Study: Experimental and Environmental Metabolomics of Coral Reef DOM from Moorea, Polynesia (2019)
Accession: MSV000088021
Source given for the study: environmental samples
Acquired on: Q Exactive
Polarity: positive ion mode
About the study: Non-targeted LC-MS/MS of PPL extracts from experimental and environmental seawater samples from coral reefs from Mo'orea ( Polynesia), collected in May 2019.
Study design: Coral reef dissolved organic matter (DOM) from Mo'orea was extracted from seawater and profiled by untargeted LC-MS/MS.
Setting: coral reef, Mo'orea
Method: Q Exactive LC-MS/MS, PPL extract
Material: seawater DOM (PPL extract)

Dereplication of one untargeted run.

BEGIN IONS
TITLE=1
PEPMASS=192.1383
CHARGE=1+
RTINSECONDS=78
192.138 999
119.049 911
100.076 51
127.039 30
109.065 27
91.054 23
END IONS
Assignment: Ion formula C12H18NO+; adduct and structure open. Likely class: Benzene and substituted derivatives.
Peak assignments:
- 100.076 C5H10NO+ (C7H8 lost)
- 119.049 C8H7O+ (C4H11N lost)
- 192.138 C12H18NO+ precursor

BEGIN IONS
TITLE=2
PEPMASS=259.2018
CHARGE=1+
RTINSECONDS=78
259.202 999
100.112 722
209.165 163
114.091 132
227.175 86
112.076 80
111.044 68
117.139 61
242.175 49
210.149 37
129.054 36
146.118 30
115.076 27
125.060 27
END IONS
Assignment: Ion C13H27N2O3+, likely [M+H]+ of C13H26N2O3; structure open. Likely class: Fatty Acyls.
Peak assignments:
- 100.112 C6H14N+
- 111.044 C6H7O2+
- 112.076 C6H10NO+
- 114.091 C6H12NO+
- 117.139 C6H17N2+
- 129.054 C6H9O3+
- 146.118 C7H16NO2+
- 209.165 C12H21N2O+ (CH6O2 lost)
- 210.149 C12H20NO2+ (CH7NO lost)
- 227.175 C12H23N2O2+ (CH4O lost)
- 242.175 C13H24NO3+ (NH3 lost)
- 259.202 C13H27N2O3+ precursor
Possible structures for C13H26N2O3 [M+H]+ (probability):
- methyl 6-(6-aminohexylamino)-6-oxohexanoate, COC(=O)CCCCC(=O)NCCCCCCN, p=0.45
- 7-(6-aminohexylamino)-7-oxoheptanoic acid, NCCCCCCNC(=O)CCCCCC(=O)O, p=0.18
- none of these, p=0.37

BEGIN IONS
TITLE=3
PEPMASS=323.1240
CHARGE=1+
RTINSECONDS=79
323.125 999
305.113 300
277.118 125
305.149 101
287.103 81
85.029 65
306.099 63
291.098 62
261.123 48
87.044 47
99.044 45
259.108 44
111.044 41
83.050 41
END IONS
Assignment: Ion formula C15H19N2O6+; adduct and structure open.
Peak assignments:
- 83.050 C5H7O+
- 85.029 C4H5O2+
- 87.044 C4H7O2+
- 99.044 C5H7O2+
- 111.044 C6H7O2+
- 259.108 C14H15N2O3+ (CH2O2 + H2O lost)
- 261.123 C14H17N2O3+ (CH2O3 lost)
- 277.118 C14H17N2O4+ (CH2O2 lost)
- 287.103 C15H15N2O4+ (2 H2O lost)
- 291.098 C14H15N2O5+ (CH4O lost)
- 305.113 C15H17N2O5+ (H2O lost)
- 323.125 C15H19N2O6+ precursor

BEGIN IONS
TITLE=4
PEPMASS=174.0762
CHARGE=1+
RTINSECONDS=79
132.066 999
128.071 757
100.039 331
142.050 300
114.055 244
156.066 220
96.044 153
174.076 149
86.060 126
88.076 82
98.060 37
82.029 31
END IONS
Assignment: Ion C7H12NO4+, likely [M+H]+ of C7H11NO4; structure open. Likely class: Carboxylic acids and derivatives.
Peak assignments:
- 86.060 C4H8NO+ (C3H4O3 lost)
- 88.076 C4H10NO+ (C3H2O3 lost)
- 96.044 C5H6NO+ (C2H6O3 lost)
- 100.039 C4H6NO2+ (C3H6O2 lost)
- 114.055 C5H8NO2+ (C2H4O2 lost)
- 128.071 C6H10NO2+ (CH2O2 lost)
- 132.066 C5H10NO3+ (C2H2O lost)
- 142.050 C6H8NO3+ (CH4O lost)
- 156.066 C7H10NO3+ (H2O lost)
- 174.076 C7H12NO4+ precursor

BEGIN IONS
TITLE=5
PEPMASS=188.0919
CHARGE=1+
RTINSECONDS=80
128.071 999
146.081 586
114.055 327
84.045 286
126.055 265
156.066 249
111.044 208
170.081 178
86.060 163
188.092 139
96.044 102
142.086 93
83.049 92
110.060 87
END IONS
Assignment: Ion formula C8H14NO4+; adduct and structure open. Likely class: Organooxygen compounds.
Peak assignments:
- 83.049 C5H7O+
- 84.045 C4H6NO+
- 86.060 C4H8NO+
- 96.044 C5H6NO+ (C3H8O3 lost)
- 110.060 C6H8NO+ (C2H6O3 lost)
- 111.044 C6H7O2+ (C2H7NO2 lost)
- 114.055 C5H8NO2+ (C3H6O2 lost)
- 126.055 C6H8NO2+ (C2H6O2 lost)
- 128.071 C6H10NO2+ (C2H4O2 lost)
- 142.086 C7H12NO2+ (CH2O2 lost)
- 146.081 C6H12NO3+ (C2H2O lost)
- 156.066 C7H10NO3+ (CH4O lost)
- 170.081 C8H12NO3+ (H2O lost)
- 188.092 C8H14NO4+ precursor

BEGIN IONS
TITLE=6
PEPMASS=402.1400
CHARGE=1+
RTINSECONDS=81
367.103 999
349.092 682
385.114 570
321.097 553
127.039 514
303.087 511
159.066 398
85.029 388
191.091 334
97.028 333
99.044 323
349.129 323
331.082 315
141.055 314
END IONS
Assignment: Ion formula C17H24NO10+; adduct and structure open.
Peak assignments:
- 85.029 C4H5O2+
- 97.028 C5H5O2+
- 99.044 C5H7O2+
- 127.039 C6H7O3+
- 141.055 C7H9O3+
- 159.066 C7H11O4+
- 191.091 C8H15O5+
- 303.087 C16H15O6+ (CH9NO4 lost)
- 321.097 C16H17O7+ (CH7NO3 lost)
- 331.082 C17H15O7+ (H9NO3 lost)
- 349.092 C17H17O8+ (2 H2O + NH3 lost)
- 367.103 C17H19O9+ (H2O + NH3 lost)
- 385.114 C17H21O10+ (NH3 lost)

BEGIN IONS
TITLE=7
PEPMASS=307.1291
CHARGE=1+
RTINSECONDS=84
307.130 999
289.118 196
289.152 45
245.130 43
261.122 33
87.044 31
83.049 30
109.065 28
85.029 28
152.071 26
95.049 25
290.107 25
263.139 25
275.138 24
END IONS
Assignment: Best ion formula, uncertain: C15H19N2O5+.
Peak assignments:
- 83.049 C5H7O+
- 85.029 C4H5O2+
- 87.044 C4H7O2+
- 95.049 C6H7O+
- 109.065 C7H9O+
- 152.071 C8H10NO2+
- 263.139 C14H19N2O3+ (CO2 lost)
- 289.118 C15H17N2O4+ (H2O lost)
- 307.130 C15H19N2O5+ precursor

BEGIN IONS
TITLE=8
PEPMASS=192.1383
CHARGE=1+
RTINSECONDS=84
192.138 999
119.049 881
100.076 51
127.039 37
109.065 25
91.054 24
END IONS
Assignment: Ion formula C12H18NO+; adduct and structure open. Likely class: Benzene and substituted derivatives.
Peak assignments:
- 100.076 C5H10NO+ (C7H8 lost)
- 119.049 C8H7O+ (C4H11N lost)
- 192.138 C12H18NO+ precursor

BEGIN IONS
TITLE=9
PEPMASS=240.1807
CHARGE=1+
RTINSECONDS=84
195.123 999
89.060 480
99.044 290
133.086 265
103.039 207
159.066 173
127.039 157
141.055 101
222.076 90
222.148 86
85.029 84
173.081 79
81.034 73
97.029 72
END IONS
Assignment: Ion C10H26NO5+, likely [M+NH4]+ of C10H22O5; structure open.
Peak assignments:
- 81.034 C5H5O+
- 85.029 C4H5O2+
- 89.060 C4H9O2+
- 97.029 C5H5O2+
- 99.044 C5H7O2+
- 103.039 C4H7O3+
- 195.123 C8H19O5+ (C2H7N lost)

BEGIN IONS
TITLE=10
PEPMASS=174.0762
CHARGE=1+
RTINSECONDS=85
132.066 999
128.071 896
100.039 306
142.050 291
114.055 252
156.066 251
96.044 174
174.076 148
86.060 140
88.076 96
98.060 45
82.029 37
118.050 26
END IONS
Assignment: Ion C7H12NO4+, likely [M+H]+ of C7H11NO4; structure open. Likely class: Carboxylic acids and derivatives.
Peak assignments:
- 86.060 C4H8NO+ (C3H4O3 lost)
- 88.076 C4H10NO+ (C3H2O3 lost)
- 96.044 C5H6NO+ (C2H6O3 lost)
- 98.060 C5H8NO+ (C2H4O3 lost)
- 100.039 C4H6NO2+ (C3H6O2 lost)
- 114.055 C5H8NO2+ (C2H4O2 lost)
- 128.071 C6H10NO2+ (CH2O2 lost)
- 132.066 C5H10NO3+ (C2H2O lost)
- 142.050 C6H8NO3+ (CH4O lost)
- 156.066 C7H10NO3+ (H2O lost)
- 174.076 C7H12NO4+ precursor

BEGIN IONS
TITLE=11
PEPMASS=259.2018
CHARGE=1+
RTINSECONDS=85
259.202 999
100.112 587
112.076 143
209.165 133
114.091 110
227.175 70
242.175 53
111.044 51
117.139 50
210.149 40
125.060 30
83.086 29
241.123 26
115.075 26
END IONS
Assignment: Ion C13H27N2O3+, likely [M+H]+ of C13H26N2O3; structure open. Likely class: Fatty Acyls.
Peak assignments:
- 83.086 C6H11+
- 100.112 C6H14N+
- 111.044 C6H7O2+
- 112.076 C6H10NO+
- 114.091 C6H12NO+
- 115.075 C6H11O2+
- 117.139 C6H17N2+
- 125.060 C7H9O2+
- 209.165 C12H21N2O+ (CH6O2 lost)
- 210.149 C12H20NO2+ (CH7NO lost)
- 227.175 C12H23N2O2+ (CH4O lost)
- 242.175 C13H24NO3+ (NH3 lost)
- 259.202 C13H27N2O3+ precursor
Possible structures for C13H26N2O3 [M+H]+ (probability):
- methyl 6-(6-aminohexylamino)-6-oxohexanoate, COC(=O)CCCCC(=O)NCCCCCCN, p=0.45
- 7-(6-aminohexylamino)-7-oxoheptanoic acid, NCCCCCCNC(=O)CCCCCC(=O)O, p=0.18
- none of these, p=0.37

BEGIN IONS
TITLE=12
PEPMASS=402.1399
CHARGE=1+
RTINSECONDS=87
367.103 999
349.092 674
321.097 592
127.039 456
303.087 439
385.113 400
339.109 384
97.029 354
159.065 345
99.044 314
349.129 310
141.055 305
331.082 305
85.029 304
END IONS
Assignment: Ion formula C17H24NO10+; adduct and structure open.
Peak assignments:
- 85.029 C4H5O2+
- 97.029 C5H5O2+
- 99.044 C5H7O2+
- 127.039 C6H7O3+
- 141.055 C7H9O3+
- 159.065 C7H11O4+
- 303.087 C16H15O6+ (CH9NO4 lost)
- 321.097 C16H17O7+ (CH7NO3 lost)
- 331.082 C17H15O7+ (H9NO3 lost)
- 339.109 C16H19O8+ (CH5NO2 lost)
- 349.092 C17H17O8+ (2 H2O + NH3 lost)
- 367.103 C17H19O9+ (H2O + NH3 lost)
- 385.113 C17H21O10+ (NH3 lost)

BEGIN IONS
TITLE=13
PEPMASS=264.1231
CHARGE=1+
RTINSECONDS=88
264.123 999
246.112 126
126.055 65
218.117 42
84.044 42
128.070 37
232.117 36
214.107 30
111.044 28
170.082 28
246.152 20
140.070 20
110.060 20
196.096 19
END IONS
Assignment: Ion C14H18NO4+, likely [M+H]+ of C14H17NO4; structure open.
Peak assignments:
- 84.044 C4H6NO+
- 110.060 C6H8NO+
- 111.044 C6H7O2+
- 126.055 C6H8NO2+
- 128.070 C6H10NO2+
- 140.070 C7H10NO2+
- 170.082 C8H12NO3+ (C6H6O lost)
- 196.096 C10H14NO3+ (C4H4O lost)
- 214.107 C10H16NO4+ (C4H2 lost)
- 218.117 C13H16NO2+ (CH2O2 lost)
- 246.112 C14H16NO3+ (H2O lost)
- 264.123 C14H18NO4+ precursor

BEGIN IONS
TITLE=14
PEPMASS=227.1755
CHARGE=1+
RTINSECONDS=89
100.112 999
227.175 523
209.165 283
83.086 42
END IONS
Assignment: Ion formula C12H23N2O2+; adduct and structure open.
Peak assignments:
- 83.086 C6H11+
- 100.112 C6H14N+
- 209.165 C12H21N2O+ (H2O lost)
- 227.175 C12H23N2O2+ precursor

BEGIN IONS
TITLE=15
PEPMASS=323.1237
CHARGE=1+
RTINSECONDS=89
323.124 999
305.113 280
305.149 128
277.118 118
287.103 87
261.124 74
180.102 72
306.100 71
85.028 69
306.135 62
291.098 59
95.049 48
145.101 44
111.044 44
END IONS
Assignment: Ion formula C15H19N2O6+; adduct and structure open.
Peak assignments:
- 85.028 C4H5O2+
- 95.049 C6H7O+
- 111.044 C6H7O2+
- 145.101 C11H13+
- 180.102 C10H14NO2+
- 261.124 C14H17N2O3+ (CH2O3 lost)
- 277.118 C14H17N2O4+ (CH2O2 lost)
- 287.103 C15H15N2O4+ (2 H2O lost)
- 291.098 C14H15N2O5+ (CH4O lost)
- 305.113 C15H17N2O5+ (H2O lost)
- 323.124 C15H19N2O6+ precursor

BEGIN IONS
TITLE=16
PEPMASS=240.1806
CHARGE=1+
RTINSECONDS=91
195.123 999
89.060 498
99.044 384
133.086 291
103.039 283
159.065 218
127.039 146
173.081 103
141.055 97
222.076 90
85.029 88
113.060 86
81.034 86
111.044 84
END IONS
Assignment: Ion C10H26NO5+, likely [M+NH4]+ of C10H22O5; structure open.
Peak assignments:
- 81.034 C5H5O+
- 85.029 C4H5O2+
- 89.060 C4H9O2+
- 99.044 C5H7O2+
- 103.039 C4H7O3+
- 111.044 C6H7O2+
- 113.060 C6H9O2+
- 195.123 C8H19O5+ (C2H7N lost)

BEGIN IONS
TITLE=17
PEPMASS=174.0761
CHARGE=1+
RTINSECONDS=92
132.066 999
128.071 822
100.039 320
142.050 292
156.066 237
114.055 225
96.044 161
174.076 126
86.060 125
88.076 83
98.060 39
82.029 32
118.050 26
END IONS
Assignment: Ion C7H12NO4+, likely [M+H]+ of C7H11NO4; structure open. Likely class: Carboxylic acids and derivatives.
Peak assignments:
- 86.060 C4H8NO+ (C3H4O3 lost)
- 88.076 C4H10NO+ (C3H2O3 lost)
- 96.044 C5H6NO+ (C2H6O3 lost)
- 100.039 C4H6NO2+ (C3H6O2 lost)
- 114.055 C5H8NO2+ (C2H4O2 lost)
- 128.071 C6H10NO2+ (CH2O2 lost)
- 132.066 C5H10NO3+ (C2H2O lost)
- 142.050 C6H8NO3+ (CH4O lost)
- 156.066 C7H10NO3+ (H2O lost)
- 174.076 C7H12NO4+ precursor

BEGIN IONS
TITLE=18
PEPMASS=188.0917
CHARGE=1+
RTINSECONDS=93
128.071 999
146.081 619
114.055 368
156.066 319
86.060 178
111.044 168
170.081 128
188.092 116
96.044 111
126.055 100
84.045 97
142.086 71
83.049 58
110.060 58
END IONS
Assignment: Ion formula C8H14NO4+; adduct and structure open. Likely class: Organooxygen compounds.
Peak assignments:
- 83.049 C5H7O+
- 84.045 C4H6NO+
- 86.060 C4H8NO+
- 96.044 C5H6NO+ (C3H8O3 lost)
- 110.060 C6H8NO+ (C2H6O3 lost)
- 111.044 C6H7O2+ (C2H7NO2 lost)
- 114.055 C5H8NO2+ (C3H6O2 lost)
- 126.055 C6H8NO2+ (C2H6O2 lost)
- 128.071 C6H10NO2+ (C2H4O2 lost)
- 142.086 C7H12NO2+ (CH2O2 lost)
- 146.081 C6H12NO3+ (C2H2O lost)
- 156.066 C7H10NO3+ (CH4O lost)
- 170.081 C8H12NO3+ (H2O lost)
- 188.092 C8H14NO4+ precursor

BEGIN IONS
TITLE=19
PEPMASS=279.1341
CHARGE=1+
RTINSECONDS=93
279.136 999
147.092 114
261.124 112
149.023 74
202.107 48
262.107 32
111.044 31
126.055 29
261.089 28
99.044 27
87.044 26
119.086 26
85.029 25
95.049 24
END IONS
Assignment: Best ion formula, uncertain: C14H19N2O4+.
Peak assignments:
- 85.029 C4H5O2+
- 87.044 C4H7O2+
- 95.049 C6H7O+
- 99.044 C5H7O2+
- 111.044 C6H7O2+
- 119.086 C9H11+
- 126.055 C6H8NO2+
- 147.092 C9H11N2+
- 149.023 C8H5O3+
- 202.107 C9H16NO4+ (C5H3N lost)
- 261.124 C14H17N2O3+ (H2O lost)
- 262.107 C14H16NO4+ (NH3 lost)
- 279.136 C14H19N2O4+ precursor
Possible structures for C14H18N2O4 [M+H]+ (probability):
- alpha-ribazole, Cc1cc2ncn(C3OC(CO)C(O)C3O)c2cc1C, p=0.09
- Cc1cccc2nc(C)n(C3OC(CO)C(O)C3O)c12, p=0.07
- 2-(5,6-dimethylbenzimidazol-1-yl)oxane-3,4,5-triol, Cc1cc2ncn(C3OCC(O)C(O)C3O)c2cc1C, p=0.03
- none of these, p=0.81

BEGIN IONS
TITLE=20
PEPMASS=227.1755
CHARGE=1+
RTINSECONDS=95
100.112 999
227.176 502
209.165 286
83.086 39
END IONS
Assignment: Ion formula C12H23N2O2+; adduct and structure open.
Peak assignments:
- 100.112 C6H14N+
- 209.165 C12H21N2O+ (H2O lost)
- 227.176 C12H23N2O2+ precursor

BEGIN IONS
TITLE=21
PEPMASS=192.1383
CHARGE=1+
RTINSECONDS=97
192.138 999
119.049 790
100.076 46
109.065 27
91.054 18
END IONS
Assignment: Ion formula C12H18NO+; adduct and structure open. Likely class: Benzene and substituted derivatives.
Peak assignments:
- 100.076 C5H10NO+ (C7H8 lost)
- 119.049 C8H7O+ (C4H11N lost)
- 192.138 C12H18NO+ precursor

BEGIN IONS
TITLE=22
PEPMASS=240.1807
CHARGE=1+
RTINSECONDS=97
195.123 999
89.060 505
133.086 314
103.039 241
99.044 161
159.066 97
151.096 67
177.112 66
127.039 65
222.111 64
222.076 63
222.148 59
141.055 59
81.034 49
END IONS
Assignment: Ion C10H26NO5+, likely [M+NH4]+ of C10H22O5; structure open. Likely class: Organooxygen compounds.
Peak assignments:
- 81.034 C5H5O+
- 89.060 C4H9O2+
- 99.044 C5H7O2+
- 103.039 C4H7O3+
- 151.096 C6H15O4+ (C4H11NO lost)
- 177.112 C8H17O4+ (C2H9NO lost)
- 195.123 C8H19O5+ (C2H7N lost)
Possible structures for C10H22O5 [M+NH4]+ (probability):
- 3,6,9,12-Tetraoxatetradecan-1-ol, CCOCCOCCOCCOCCO, p=0.43
- none of these, p=0.57

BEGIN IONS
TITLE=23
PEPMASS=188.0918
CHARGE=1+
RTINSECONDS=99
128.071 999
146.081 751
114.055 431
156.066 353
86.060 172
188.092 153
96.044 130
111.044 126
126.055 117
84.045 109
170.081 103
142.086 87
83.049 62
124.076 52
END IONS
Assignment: Ion formula C8H14NO4+; adduct and structure open. Likely class: Organooxygen compounds.
Peak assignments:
- 83.049 C5H7O+
- 84.045 C4H6NO+
- 86.060 C4H8NO+
- 96.044 C5H6NO+ (C3H8O3 lost)
- 111.044 C6H7O2+ (C2H7NO2 lost)
- 114.055 C5H8NO2+ (C3H6O2 lost)
- 124.076 C7H10NO+ (CH2O2 + H2O lost)
- 126.055 C6H8NO2+ (C2H6O2 lost)
- 128.071 C6H10NO2+ (C2H4O2 lost)
- 142.086 C7H12NO2+ (CH2O2 lost)
- 146.081 C6H12NO3+ (C2H2O lost)
- 156.066 C7H10NO3+ (CH4O lost)
- 170.081 C8H12NO3+ (H2O lost)
- 188.092 C8H14NO4+ precursor

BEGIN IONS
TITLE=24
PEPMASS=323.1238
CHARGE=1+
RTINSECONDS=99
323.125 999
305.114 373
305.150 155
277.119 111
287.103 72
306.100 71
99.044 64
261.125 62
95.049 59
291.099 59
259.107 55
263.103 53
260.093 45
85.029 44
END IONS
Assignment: Ion formula C15H19N2O6+; adduct and structure open.
Peak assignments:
- 85.029 C4H5O2+
- 95.049 C6H7O+
- 99.044 C5H7O2+
- 259.107 C14H15N2O3+ (CH2O2 + H2O lost)
- 260.093 C14H14NO4+ (CH5NO2 lost)
- 263.103 C13H15N2O4+ (C2H4O2 lost)
- 277.119 C14H17N2O4+ (CH2O2 lost)
- 287.103 C15H15N2O4+ (2 H2O lost)
- 291.099 C14H15N2O5+ (CH4O lost)
- 305.114 C15H17N2O5+ (H2O lost)
- 323.125 C15H19N2O6+ precursor

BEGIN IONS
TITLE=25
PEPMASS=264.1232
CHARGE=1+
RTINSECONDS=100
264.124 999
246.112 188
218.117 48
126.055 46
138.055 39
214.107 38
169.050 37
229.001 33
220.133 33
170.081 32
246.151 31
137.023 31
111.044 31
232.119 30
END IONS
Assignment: Ion formula C14H18NO4+; adduct and structure open.
Peak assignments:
- 111.044 C6H7O2+
- 126.055 C6H8NO2+
- 137.023 C7H5O3+
- 138.055 C7H8NO2+
- 169.050 C8H9O4+ (C6H9N lost)
- 170.081 C8H12NO3+ (C6H6O lost)
- 214.107 C10H16NO4+ (C4H2 lost)
- 218.117 C13H16NO2+ (CH2O2 lost)
- 220.133 C13H18NO2+ (CO2 lost)
- 246.112 C14H16NO3+ (H2O lost)
- 264.124 C14H18NO4+ precursor

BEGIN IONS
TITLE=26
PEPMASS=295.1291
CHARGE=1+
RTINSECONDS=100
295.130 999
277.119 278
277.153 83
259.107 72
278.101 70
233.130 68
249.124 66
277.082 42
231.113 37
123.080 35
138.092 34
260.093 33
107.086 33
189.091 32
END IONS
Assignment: Ion formula C14H19N2O5+; adduct and structure open.
Peak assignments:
- 107.086 C8H11+
- 123.080 C8H11O+
- 138.092 C8H12NO+
- 189.091 C12H13O2+
- 231.113 C13H15N2O2+ (CH2O2 + H2O lost)
- 249.124 C13H17N2O3+ (CH2O2 lost)
- 259.107 C14H15N2O3+ (2 H2O lost)
- 260.093 C14H14NO4+ (H2O + NH3 lost)
- 277.119 C14H17N2O4+ (H2O lost)
- 295.130 C14H19N2O5+ precursor

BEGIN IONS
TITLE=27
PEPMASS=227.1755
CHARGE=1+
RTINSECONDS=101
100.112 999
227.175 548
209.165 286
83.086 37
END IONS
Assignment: Ion formula C12H23N2O2+; adduct and structure open.
Peak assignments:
- 100.112 C6H14N+
- 209.165 C12H21N2O+ (H2O lost)
- 227.175 C12H23N2O2+ precursor

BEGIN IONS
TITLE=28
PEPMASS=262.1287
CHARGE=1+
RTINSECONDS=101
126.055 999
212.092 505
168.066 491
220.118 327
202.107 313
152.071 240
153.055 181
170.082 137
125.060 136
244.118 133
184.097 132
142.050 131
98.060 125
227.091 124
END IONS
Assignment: Ion formula C11H20NO6+; adduct and structure open.
Peak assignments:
- 98.060 C5H8NO+
- 125.060 C7H9O2+
- 126.055 C6H8NO2+
- 142.050 C6H8NO3+
- 152.071 C8H10NO2+
- 153.055 C8H9O3+
- 168.066 C8H10NO3+ (C3H10O3 lost)
- 170.082 C8H12NO3+ (C3H8O3 lost)
- 184.097 C9H14NO3+ (C2H6O3 lost)
- 202.107 C9H16NO4+ (C2H4O2 lost)
- 212.092 C10H14NO4+ (CH6O2 lost)
- 220.118 C9H18NO5+ (C2H2O lost)
- 227.091 C11H15O5+ (H2O + NH3 lost)
- 244.118 C11H18NO5+ (H2O lost)

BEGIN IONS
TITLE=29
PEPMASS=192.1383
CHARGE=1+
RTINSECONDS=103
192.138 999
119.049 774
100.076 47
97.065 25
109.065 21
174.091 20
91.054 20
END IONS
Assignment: Ion formula C12H18NO+; adduct and structure open. Likely class: Benzene and substituted derivatives.
Peak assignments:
- 100.076 C5H10NO+ (C7H8 lost)
- 119.049 C8H7O+ (C4H11N lost)
- 192.138 C12H18NO+ precursor

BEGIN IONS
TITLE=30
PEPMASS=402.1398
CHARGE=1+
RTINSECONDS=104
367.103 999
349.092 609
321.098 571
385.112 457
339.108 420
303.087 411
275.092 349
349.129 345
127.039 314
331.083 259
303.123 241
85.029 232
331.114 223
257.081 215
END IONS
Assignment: Ion formula C17H24NO10+; adduct and structure open.
Peak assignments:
- 85.029 C4H5O2+
- 127.039 C6H7O3+
- 257.081 C15H13O4+
- 275.092 C15H15O5+
- 303.087 C16H15O6+ (CH9NO4 lost)
- 321.098 C16H17O7+ (CH7NO3 lost)
- 339.108 C16H19O8+ (CH5NO2 lost)
- 349.092 C17H17O8+ (2 H2O + NH3 lost)
- 367.103 C17H19O9+ (H2O + NH3 lost)
- 385.112 C17H21O10+ (NH3 lost)

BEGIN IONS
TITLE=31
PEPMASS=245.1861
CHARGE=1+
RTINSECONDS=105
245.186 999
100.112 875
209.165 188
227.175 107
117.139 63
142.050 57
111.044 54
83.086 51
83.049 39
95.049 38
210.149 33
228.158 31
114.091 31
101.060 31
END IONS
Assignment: Ion C12H25N2O3+, likely [M+H]+ of C12H24N2O3; structure open.
Peak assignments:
- 83.049 C5H7O+
- 83.086 C6H11+
- 95.049 C6H7O+
- 100.112 C6H14N+
- 111.044 C6H7O2+
- 117.139 C6H17N2+
- 209.165 C12H21N2O+ (2 H2O lost)
- 227.175 C12H23N2O2+ (H2O lost)
- 245.186 C12H25N2O3+ precursor
Possible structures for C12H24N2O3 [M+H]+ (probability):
- 6-(6-aminohexylamino)-6-oxohexanoic acid, NCCCCCCNC(=O)CCCCC(=O)O (in silico), p=0.09
- N-(6-aminohexanoyl)-6-aminohexanoic acid, NCCCCCC(=O)NCCCCCC(=O)O, p=0.04
- none of these, p=0.87

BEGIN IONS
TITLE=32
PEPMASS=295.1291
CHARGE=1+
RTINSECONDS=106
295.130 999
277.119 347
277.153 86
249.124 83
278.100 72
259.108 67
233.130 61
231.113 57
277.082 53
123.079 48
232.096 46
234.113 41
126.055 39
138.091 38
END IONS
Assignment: Ion formula C14H19N2O5+; adduct and structure open.
Peak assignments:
- 126.055 C6H8NO2+
- 138.091 C8H12NO+
- 231.113 C13H15N2O2+ (CH2O2 + H2O lost)
- 232.096 C13H14NO3+ (CH5NO2 lost)
- 234.113 C13H16NO3+ (CH3NO2 lost)
- 249.124 C13H17N2O3+ (CH2O2 lost)
- 259.108 C14H15N2O3+ (2 H2O lost)
- 277.119 C14H17N2O4+ (H2O lost)
- 295.130 C14H19N2O5+ precursor

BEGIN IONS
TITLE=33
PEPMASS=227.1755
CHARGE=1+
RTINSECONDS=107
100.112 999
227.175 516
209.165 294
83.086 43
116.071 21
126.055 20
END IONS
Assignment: Ion formula C12H23N2O2+; adduct and structure open.
Peak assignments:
- 83.086 C6H11+
- 100.112 C6H14N+
- 209.165 C12H21N2O+ (H2O lost)
- 227.175 C12H23N2O2+ precursor
